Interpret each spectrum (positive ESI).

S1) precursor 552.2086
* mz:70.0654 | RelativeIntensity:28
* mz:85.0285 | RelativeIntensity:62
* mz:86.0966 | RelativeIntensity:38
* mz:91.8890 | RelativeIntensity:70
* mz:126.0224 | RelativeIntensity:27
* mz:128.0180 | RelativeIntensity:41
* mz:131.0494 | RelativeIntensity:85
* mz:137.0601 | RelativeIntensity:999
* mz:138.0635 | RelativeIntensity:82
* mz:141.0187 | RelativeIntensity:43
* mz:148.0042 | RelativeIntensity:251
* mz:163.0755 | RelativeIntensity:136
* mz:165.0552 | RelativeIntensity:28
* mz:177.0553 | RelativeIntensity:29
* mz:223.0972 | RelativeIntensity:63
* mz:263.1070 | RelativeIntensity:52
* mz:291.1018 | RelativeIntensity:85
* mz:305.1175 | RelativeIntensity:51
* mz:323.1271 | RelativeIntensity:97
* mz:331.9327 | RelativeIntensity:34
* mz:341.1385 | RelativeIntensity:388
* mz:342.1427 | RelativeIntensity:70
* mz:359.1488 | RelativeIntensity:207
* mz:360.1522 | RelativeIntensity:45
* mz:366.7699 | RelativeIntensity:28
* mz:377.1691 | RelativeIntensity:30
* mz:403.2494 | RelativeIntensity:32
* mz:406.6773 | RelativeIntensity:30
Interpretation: Ion C26H34NO12+, likely [M+NH4]+ of C26H30O12; structure open. Class: Lignan glycosides. Estimated probability 0.97. Observed at 3.1 min.
Annotated peaks: 359.1488 = C20H23O6+; 341.1385 = C20H21O5+; 323.1271 = C20H19O4+; 291.1018 = C19H15O3+; 263.1070 = C18H15O2+; 223.0972 = C12H15O4+; 163.0755 = C10H11O2+; 141.0187 = C6H5O4+; 137.0601 = C8H9O2+; 131.0494 = C9H7O+; 85.0285 = C4H5O2+

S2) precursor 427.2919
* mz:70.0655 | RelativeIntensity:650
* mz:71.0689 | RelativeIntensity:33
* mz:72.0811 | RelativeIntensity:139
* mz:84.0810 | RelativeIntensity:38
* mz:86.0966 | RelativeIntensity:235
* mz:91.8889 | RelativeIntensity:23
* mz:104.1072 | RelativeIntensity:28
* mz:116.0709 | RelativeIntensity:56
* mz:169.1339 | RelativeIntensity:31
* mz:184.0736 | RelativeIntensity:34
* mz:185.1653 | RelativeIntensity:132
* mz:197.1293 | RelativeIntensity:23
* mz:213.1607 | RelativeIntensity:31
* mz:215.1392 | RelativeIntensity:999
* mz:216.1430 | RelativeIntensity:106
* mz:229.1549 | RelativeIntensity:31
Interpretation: Ion C21H39N4O5+, likely [M+H]+ of C21H38N4O5; structure open. Class: Polypeptides. Estimated probability 0.98. Observed at 2.6 min.
Annotated peaks: 215.1392 = C10H19N2O3+; 185.1653 = C10H21N2O+; 116.0709 = C5H10NO2+; 86.0966 = C5H12N+; 72.0811 = C4H10N+; 70.0655 = C4H8N+
Chance of each structure for C21H38N4O5 [M+H]+: CC(C)CC(NC(=O)C(N)C(C)C)C(=O)N1CCCC1C(=O)NC(C(=O)O)C(C)C (0.15); CCC(C)C(NC(=O)C(N)C(C)C)C(=O)N1CCCC1C(=O)NC(C(=O)O)C(C)C (in silico) (0.07); other (0.78)

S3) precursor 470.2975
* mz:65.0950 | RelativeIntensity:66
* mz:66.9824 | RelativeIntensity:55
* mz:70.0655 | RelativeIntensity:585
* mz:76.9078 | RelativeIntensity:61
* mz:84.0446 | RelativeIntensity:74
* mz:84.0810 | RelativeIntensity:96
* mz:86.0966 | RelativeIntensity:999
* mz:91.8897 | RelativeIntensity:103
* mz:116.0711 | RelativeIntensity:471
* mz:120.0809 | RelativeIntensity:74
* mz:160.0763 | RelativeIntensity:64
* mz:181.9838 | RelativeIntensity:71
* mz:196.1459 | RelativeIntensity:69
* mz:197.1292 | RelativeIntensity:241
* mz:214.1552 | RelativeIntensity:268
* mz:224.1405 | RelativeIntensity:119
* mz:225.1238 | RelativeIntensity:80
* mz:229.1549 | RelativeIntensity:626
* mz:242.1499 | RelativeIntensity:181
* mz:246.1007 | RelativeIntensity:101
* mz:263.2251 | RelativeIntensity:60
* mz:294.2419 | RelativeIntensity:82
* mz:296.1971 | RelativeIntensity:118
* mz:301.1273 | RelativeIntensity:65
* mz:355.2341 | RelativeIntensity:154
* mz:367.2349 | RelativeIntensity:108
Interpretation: Ion C22H40N5O6+, likely [M+H]+ of C22H39N5O6; structure open. Estimated probability 0.95. Observed at 2.8 min.
Annotated peaks: 367.2349 = C18H31N4O4+; 355.2341 = C17H31N4O4+; 296.1971 = C15H26N3O3+; 246.1007 = C13H14N2O3+•; 242.1499 = C11H20N3O3+; 229.1549 = C11H21N2O3+; 225.1238 = C11H17N2O3+; 224.1405 = C11H18N3O2+; 214.1552 = C10H20N3O2+; 197.1292 = C10H17N2O2+; 160.0763 = C10H10NO+; 120.0809 = C8H10N+; 116.0711 = C5H10NO2+; 86.0966 = C5H12N+; 84.0810 = C5H10N+; 84.0446 = C4H6NO+; 70.0655 = C4H8N+
Chance of each structure for C22H39N5O6 [M+H]+: Gln-Leu-Leu-Pro, CC(C)CC(NC(=O)C(N)CCC(N)=O)C(=O)NC(CC(C)C)C(=O)N1CCCC1C(=O)O (0.08); CCC(C)C(NC(=O)C(N)CCC(N)=O)C(=O)NC(CC(C)C)C(=O)N1CCCC1C(=O)O (in silico) (0.05); other (0.87)

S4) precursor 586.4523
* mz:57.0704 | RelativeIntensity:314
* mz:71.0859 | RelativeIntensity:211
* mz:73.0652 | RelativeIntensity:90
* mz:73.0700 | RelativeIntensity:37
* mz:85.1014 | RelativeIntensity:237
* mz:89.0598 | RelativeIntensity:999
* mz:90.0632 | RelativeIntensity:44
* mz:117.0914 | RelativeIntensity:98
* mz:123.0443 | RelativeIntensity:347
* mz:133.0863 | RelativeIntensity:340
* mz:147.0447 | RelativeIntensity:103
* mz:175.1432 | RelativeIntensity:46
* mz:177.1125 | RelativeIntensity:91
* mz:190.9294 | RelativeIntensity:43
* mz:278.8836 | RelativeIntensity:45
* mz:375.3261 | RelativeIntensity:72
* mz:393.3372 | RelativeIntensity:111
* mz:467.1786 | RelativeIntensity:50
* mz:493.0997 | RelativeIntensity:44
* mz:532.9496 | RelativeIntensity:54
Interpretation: Ion C29H64NO10+, likely [M+NH4]+ of C29H60O10; structure open. Class: Organooxygen compounds. Estimated probability 0.95. Observed at 5.6 min.
Annotated peaks: 177.1125 = C8H17O4+; 147.0447 = C9H7O2+; 133.0863 = C6H13O3+; 123.0443 = C7H7O2+; 117.0914 = C6H13O2+; 89.0598 = C4H9O2+; 85.1014 = C6H13+; 73.0652 = C4H9O+; 71.0859 = C5H11+; 57.0704 = C4H9+
Chance of each structure for C29H60O10 [M+NH4]+: CCCCCCCCCCCOCCOCCOCCOCCOCCOCCOCCOCCOCCO (0.52); other (0.48)

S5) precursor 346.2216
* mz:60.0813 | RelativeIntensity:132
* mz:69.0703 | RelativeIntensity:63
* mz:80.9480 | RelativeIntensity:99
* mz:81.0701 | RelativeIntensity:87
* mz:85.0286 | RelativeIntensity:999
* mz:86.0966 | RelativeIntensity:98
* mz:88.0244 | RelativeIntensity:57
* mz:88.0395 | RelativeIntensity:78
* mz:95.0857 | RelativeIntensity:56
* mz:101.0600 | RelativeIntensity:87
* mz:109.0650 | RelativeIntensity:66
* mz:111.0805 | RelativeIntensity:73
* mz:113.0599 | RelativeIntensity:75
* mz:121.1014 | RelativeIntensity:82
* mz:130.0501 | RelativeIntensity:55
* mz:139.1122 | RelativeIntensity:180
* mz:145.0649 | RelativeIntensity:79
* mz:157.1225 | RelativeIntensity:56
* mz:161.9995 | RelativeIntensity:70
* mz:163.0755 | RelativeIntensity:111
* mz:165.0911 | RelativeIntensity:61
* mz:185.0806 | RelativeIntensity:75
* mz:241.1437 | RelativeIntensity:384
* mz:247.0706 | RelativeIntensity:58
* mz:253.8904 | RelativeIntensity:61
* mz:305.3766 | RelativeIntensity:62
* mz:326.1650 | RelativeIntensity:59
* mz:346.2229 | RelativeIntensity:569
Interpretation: acylcarnitine; CAR 10:1;O2; C17H31NO6; [M+H]+. Observed at 2.8 min.
Annotated peaks: 346.2229 = C17H32NO6+ precursor; 241.1437 = C13H21O4+; 185.0806 = C9H13O4+; 165.0911 = C10H13O2+; 163.0755 = C10H11O2+; 157.1225 = C9H17O2+; 145.0649 = C10H9O+; 139.1122 = C9H15O+; 130.0501 = C5H8NO3+; 121.1014 = C9H13+; 113.0599 = C6H9O2+; 111.0805 = C7H11O+; 109.0650 = C7H9O+; 101.0600 = C5H9O2+; 95.0857 = C7H11+; 88.0395 = C3H6NO2+; 86.0966 = C5H12N+; 85.0286 = C4H5O2+; 81.0701 = C6H9+; 69.0703 = C5H9+; 60.0813 = C3H10N+

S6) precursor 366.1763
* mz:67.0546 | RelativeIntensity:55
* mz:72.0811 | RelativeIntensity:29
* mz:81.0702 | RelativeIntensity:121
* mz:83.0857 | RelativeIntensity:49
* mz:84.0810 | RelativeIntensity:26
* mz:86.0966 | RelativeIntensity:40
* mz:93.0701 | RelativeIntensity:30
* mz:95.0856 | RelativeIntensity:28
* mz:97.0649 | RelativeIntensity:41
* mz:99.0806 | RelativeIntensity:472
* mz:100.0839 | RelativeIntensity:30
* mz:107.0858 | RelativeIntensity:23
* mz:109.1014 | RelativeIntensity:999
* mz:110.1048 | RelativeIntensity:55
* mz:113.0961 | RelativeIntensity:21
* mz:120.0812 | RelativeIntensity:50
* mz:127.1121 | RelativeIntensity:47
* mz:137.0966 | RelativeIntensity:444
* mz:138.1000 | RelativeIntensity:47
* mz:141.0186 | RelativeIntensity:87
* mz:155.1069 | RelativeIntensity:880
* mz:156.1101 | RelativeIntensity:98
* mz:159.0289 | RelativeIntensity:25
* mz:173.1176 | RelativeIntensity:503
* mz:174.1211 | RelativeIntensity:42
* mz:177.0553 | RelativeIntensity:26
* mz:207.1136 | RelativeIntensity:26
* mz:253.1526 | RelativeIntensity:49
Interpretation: Ion C15H28NO9+, likely [M+NH4]+ of C15H24O9; structure open. Estimated probability 0.91. Observed at 2.8 min.
Annotated peaks: 173.1176 = C9H17O3+; 155.1069 = C9H15O2+; 141.0186 = C6H5O4+; 137.0966 = C9H13O+; 127.1121 = C8H15O+; 109.1014 = C8H13+; 99.0806 = C6H11O+; 97.0649 = C6H9O+; 83.0857 = C6H11+; 81.0702 = C6H9+; 67.0546 = C5H7+

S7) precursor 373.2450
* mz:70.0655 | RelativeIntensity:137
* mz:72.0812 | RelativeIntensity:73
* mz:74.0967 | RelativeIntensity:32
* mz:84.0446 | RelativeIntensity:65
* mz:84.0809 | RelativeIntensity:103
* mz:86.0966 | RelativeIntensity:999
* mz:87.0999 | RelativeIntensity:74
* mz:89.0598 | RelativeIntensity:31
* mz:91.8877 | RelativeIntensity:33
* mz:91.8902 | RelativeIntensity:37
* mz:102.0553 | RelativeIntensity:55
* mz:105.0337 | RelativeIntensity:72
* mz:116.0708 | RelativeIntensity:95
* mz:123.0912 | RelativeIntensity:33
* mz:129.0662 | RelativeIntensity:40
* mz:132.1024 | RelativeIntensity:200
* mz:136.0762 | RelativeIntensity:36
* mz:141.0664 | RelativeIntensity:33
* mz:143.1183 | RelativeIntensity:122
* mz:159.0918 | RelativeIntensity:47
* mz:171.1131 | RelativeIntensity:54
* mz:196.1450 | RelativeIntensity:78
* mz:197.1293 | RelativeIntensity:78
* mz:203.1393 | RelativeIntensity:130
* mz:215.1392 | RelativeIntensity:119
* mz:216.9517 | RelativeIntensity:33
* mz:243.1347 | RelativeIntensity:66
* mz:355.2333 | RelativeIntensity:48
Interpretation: Ion C17H33N4O5+, likely [M+H]+ of C17H32N4O5; structure open. Estimated probability 0.92. Observed at 2.5 min.
Annotated peaks: 355.2333 = C17H31N4O4+; 243.1347 = C11H19N2O4+; 215.1392 = C10H19N2O3+; 203.1393 = C9H19N2O3+; 197.1293 = C10H17N2O2+; 196.1450 = C10H18N3O+; 171.1131 = C8H15N2O2+; 159.0918 = C10H11N2+; 143.1183 = C7H15N2O+; 132.1024 = C6H14NO2+; 129.0662 = C5H9N2O2+; 116.0708 = C5H10NO2+; 105.0337 = C7H5O+; 102.0553 = C4H8NO2+; 86.0966 = C5H12N+; 84.0809 = C5H10N+; 84.0446 = C4H6NO+; 72.0812 = C4H10N+; 70.0655 = C4H8N+

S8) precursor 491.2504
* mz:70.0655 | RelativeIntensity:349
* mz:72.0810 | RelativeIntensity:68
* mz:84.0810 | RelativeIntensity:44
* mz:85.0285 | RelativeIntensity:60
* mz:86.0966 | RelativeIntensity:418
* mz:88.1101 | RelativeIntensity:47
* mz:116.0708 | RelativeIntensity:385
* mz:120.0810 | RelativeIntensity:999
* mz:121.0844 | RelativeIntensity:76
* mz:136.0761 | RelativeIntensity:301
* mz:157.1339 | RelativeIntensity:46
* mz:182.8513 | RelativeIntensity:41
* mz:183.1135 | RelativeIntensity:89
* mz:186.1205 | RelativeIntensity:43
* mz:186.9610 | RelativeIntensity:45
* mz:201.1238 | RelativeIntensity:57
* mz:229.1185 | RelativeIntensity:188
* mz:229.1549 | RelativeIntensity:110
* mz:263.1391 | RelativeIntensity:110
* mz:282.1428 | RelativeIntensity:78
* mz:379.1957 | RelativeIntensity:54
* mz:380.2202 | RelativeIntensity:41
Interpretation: Ion C24H35N4O7+, likely [M+H]+ of C24H34N4O7; structure open. Estimated probability 0.97. Observed at 2.7 min.
Annotated peaks: 263.1391 = C14H19N2O3+; 229.1549 = C11H21N2O3+; 229.1185 = C10H17N2O4+; 201.1238 = C9H17N2O3+; 183.1135 = C9H15N2O2+; 157.1339 = C8H17N2O+; 136.0761 = C8H10NO+; 120.0810 = C8H10N+; 116.0708 = C5H10NO2+; 86.0966 = C5H12N+; 85.0285 = C4H5O2+; 84.0810 = C5H10N+; 72.0810 = C4H10N+; 70.0655 = C4H8N+

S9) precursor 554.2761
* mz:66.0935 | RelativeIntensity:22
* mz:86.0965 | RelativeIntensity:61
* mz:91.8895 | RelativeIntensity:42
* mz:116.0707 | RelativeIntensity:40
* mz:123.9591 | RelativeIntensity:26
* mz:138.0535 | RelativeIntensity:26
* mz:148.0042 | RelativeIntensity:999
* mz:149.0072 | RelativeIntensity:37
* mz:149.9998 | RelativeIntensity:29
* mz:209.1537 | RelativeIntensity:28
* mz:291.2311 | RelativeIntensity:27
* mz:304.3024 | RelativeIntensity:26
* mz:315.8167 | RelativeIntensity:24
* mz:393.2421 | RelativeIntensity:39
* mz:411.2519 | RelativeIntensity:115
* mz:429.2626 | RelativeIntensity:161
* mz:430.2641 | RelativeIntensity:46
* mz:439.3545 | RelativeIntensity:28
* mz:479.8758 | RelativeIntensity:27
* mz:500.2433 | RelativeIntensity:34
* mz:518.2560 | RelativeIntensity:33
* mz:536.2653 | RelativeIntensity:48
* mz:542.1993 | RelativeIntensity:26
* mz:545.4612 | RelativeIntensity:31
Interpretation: Ion C26H45NNaO8S+, likely [M+Na]+ of C26H45NO8S; structure open. Class: Steroids and steroid derivatives. Estimated probability 0.93. Observed at 3.0 min.
Annotated peaks: 536.2653 = C26H43NNaO7S+; 429.2626 = C24H38NaO5+; 148.0042 = C2H7NNaO3S+; 86.0965 = C5H12N+
Chance of each structure for C26H45NO8S [M+Na]+: CC(CCC(=O)NCCS(=O)(=O)O)C1CCC2(O)C3C(O)CC4CC(O)CC(O)C4(C)C3CCC12C (0.06); CC(CCC(=O)NCCS(=O)(=O)O)C1CCC2C3C(O)CC4C(O)C(O)CCC4(C)C3CC(O)C12C (0.05); CC(CCC(=O)NCCS(=O)(=O)O)C1CCC2C3C(O)C(O)C4CC(O)CCC4(C)C3CC(O)C12C (in silico) (0.03); other (0.86)

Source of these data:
Sample origin: Mus musculus
MS platform: Q Exactive
Treatment: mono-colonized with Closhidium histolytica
Material: feces
Study: Mono-Colonized GF Reporter Mice
MassIVE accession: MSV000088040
